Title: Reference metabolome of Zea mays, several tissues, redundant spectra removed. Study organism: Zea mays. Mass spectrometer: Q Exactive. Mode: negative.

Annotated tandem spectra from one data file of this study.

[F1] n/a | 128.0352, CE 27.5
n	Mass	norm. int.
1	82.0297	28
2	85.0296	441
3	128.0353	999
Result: Assigned ions: 85.0296 C4H5O2-, 82.0297 C4H4NO-. Ion formula C5H6NO3-; adduct and structure open. (p = 1.00)

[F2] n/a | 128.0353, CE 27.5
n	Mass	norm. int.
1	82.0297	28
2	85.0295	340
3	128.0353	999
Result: Assigned ions: 85.0295 C4H5O2-, 82.0297 C4H4NO-. Ion formula C5H6NO3-; adduct and structure open. (p = 1.00)

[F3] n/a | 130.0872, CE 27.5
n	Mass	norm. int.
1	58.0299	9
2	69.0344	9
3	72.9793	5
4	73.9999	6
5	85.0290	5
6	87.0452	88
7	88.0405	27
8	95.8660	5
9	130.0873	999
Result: Assigned ions: 88.0405 C3H6NO2-, 87.0452 C4H7O2-, 58.0299 C2H4NO-. Ion formula C6H12NO2-; adduct and structure open. Likely class: Carboxylic acids and derivatives. (p = 1.00)

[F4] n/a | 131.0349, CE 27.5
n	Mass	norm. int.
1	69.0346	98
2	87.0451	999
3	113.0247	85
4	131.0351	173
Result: Main product ions: 87.0451 C4H7O2-, 69.0346 C4H5O-. C5H7O4-; most likely C5H8O4 as [M-H]-. No structure assigned. Likely class: Fatty Acyls. (p = 0.99).
Candidates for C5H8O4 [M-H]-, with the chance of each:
0.33 Methylsuccinic acid, CC(CC(=O)O)C(=O)O
0.16 Glutaric acid, O=C(O)CCCC(=O)O
0.51 not listed

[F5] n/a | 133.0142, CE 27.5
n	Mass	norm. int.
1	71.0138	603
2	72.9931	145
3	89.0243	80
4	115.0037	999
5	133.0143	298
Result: Assigned ions: 115.0037 C4H3O4-, 89.0243 C3H5O3-, 72.9931 C2HO3-, 71.0138 C3H3O2-. Ion formula C4H5O5-; adduct and structure open. Likely class: Hydroxy acids and derivatives. (p = 1.00)

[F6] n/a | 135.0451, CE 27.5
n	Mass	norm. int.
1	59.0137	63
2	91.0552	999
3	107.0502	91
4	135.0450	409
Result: Fragment formulas: 107.0502 C7H7O-, 91.0552 C7H7-, 59.0137 C2H3O2-. Level 4: C8H8O2 | [M-H]-.

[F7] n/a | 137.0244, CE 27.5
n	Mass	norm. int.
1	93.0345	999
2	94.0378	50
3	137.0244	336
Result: C7H5O3-; most likely C7H6O3 as [M-H]-. No structure assigned. (p = 0.99).
Candidates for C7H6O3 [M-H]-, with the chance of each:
0.31 Salicylic acid, O=C(O)c1ccccc1O
0.11 3-hydroxybenzoic acid, O=C(O)c1cccc(O)c1
0.10 4-Hydroxybenzoic acid, O=C(O)c1ccc(O)cc1
0.48 not listed

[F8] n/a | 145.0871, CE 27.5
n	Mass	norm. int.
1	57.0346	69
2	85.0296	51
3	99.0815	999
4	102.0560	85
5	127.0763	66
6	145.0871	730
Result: Fragments: 99.0815 C6H11O-, 57.0346 C3H5O-. Ion formula C7H13O3-; adduct and structure open. (p = 1.00)

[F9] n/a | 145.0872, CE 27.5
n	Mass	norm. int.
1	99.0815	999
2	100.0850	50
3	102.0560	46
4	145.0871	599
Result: Ion formula C7H13O3-; adduct and structure open. (p = 1.00)

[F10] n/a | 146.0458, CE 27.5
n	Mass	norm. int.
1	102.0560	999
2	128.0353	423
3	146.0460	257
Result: Main product ions: 128.0353 C5H6NO3-, 102.0560 C4H8NO2-. Best structure, with high confidence: glutamic acid, NC(CCC(=O)O)C(=O)O (C5H9NO4, [M-H]-). Likely class: Carboxylic acids and derivatives. (p = 0.96).
Candidates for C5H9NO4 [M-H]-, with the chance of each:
0.96 glutamic acid, NC(CCC(=O)O)C(=O)O
0.04 not listed

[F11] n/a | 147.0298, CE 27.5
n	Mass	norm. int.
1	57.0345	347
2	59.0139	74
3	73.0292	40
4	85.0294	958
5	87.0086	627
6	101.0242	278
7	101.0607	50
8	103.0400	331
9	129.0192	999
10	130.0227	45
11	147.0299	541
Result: Main product ions: 129.0192 C5H5O4-, 85.0294 C4H5O2-. Ion formula C5H7O5-; adduct and structure open. Likely class: Fatty Acyls. (p = 1.00)

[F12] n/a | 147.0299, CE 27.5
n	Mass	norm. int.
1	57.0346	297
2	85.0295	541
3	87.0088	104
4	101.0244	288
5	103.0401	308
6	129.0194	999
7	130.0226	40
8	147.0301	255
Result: Assigned ions: 129.0194 C5H5O4-, 103.0401 C4H7O3-, 85.0295 C4H5O2-. Ion formula C5H7O5-; adduct and structure open. Likely class: Hydroxy acids and derivatives. (p = 1.00)

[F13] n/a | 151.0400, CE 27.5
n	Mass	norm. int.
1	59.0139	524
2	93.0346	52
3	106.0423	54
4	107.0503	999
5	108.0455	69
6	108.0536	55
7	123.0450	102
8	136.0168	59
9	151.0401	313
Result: Assigned ions: 123.0450 C7H7O2-, 107.0503 C7H7O-, 93.0346 C6H5O-, 59.0139 C2H3O2-. C8H7O3-; most likely C8H8O3 as [M-H]-. No structure assigned. (p = 0.94).
Candidates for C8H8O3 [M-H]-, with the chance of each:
0.19 4-hydroxyphenylacetic acid, O=C(O)Cc1ccc(O)cc1
0.03 Mandelic acid, O=C(O)C(O)c1ccccc1
0.78 not listed

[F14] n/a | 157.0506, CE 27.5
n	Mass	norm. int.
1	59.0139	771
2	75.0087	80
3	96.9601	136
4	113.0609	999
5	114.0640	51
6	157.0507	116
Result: Peaks explained: 113.0609 C6H9O2-, 75.0087 C2H3O3-, 59.0139 C2H3O2-. C7H9O4-; most likely C7H10O4 as [M-H]-. No structure assigned. (p = 0.96)

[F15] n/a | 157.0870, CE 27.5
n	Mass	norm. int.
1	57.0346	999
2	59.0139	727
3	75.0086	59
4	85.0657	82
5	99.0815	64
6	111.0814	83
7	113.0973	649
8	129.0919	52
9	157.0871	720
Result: Fragment formulas: 59.0139 C2H3O2-, 57.0346 C3H5O-. Ion formula C8H13O3-; adduct and structure open. (p = 1.00)

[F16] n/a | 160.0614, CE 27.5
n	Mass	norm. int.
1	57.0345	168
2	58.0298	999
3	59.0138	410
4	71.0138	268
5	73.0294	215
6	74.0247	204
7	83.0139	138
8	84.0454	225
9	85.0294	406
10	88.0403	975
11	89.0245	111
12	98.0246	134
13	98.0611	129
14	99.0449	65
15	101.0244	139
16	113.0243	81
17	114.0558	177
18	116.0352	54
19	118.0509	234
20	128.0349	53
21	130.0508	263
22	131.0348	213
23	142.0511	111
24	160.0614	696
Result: Fragments: 130.0508 C5H8NO3-, 88.0403 C3H6NO2-, 85.0294 C4H5O2-, 71.0138 C3H3O2-, 59.0138 C2H3O2-, 58.0298 C2H4NO-. Ion formula C6H10NO4-; adduct and structure open. Likely class: Carboxylic acids and derivatives. (p = 1.00)

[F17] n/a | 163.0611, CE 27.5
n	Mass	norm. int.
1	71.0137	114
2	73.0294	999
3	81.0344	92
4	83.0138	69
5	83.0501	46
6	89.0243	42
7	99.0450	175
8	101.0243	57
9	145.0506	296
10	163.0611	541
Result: Fragments: 145.0506 C6H9O4-, 73.0294 C3H5O2-. Ion formula C6H11O5-; adduct and structure open. (p = 1.00)

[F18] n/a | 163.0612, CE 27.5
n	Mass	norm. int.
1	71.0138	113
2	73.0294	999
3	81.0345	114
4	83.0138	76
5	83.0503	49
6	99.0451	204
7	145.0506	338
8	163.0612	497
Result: Fragment formulas: 145.0506 C6H9O4-, 99.0451 C5H7O2-, 81.0345 C5H5O-, 73.0294 C3H5O2-. Ion formula C6H11O5-; adduct and structure open. (p = 1.00)

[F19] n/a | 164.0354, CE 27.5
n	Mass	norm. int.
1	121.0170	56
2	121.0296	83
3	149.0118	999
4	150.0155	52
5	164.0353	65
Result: C8H6NO3-; most likely C8H7NO3 as [M-H]-. No structure assigned. (p = 0.93)

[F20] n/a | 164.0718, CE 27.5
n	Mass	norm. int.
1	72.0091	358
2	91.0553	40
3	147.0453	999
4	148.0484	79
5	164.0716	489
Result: Peaks explained: 147.0453 C9H7O2-, 72.0091 C2H2NO2-. [M-H]-, C9H11NO2, C(N)(Cc1ccccc1)C(=O)O, Phenylalanine [level 2]. (Organic acids and derivatives / Carboxylic acids and derivatives)

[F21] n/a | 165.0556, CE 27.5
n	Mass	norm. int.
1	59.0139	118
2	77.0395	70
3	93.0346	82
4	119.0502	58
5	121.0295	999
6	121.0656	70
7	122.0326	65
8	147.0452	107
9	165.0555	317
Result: Fragment formulas: 121.0295 C7H5O2-, 59.0139 C2H3O2-. Ion formula C9H9O3-; adduct and structure open. (p = 1.00)

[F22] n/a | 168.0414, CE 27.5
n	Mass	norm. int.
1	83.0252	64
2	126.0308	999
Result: Fragment formulas: 126.0308 C4H4N3O2-, 83.0252 C3H3N2O-. C6H6N3O3-; most likely C6H7N3O3 as [M-H]-. No structure assigned. (p = 1.00).
Candidates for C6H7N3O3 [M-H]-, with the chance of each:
0.22 N-(2,4-dioxo-1H-pyrimidin-6-yl)acetamide, CC(=O)Nc1cc(=O)[nH]c(=O)[nH]1
0.78 not listed
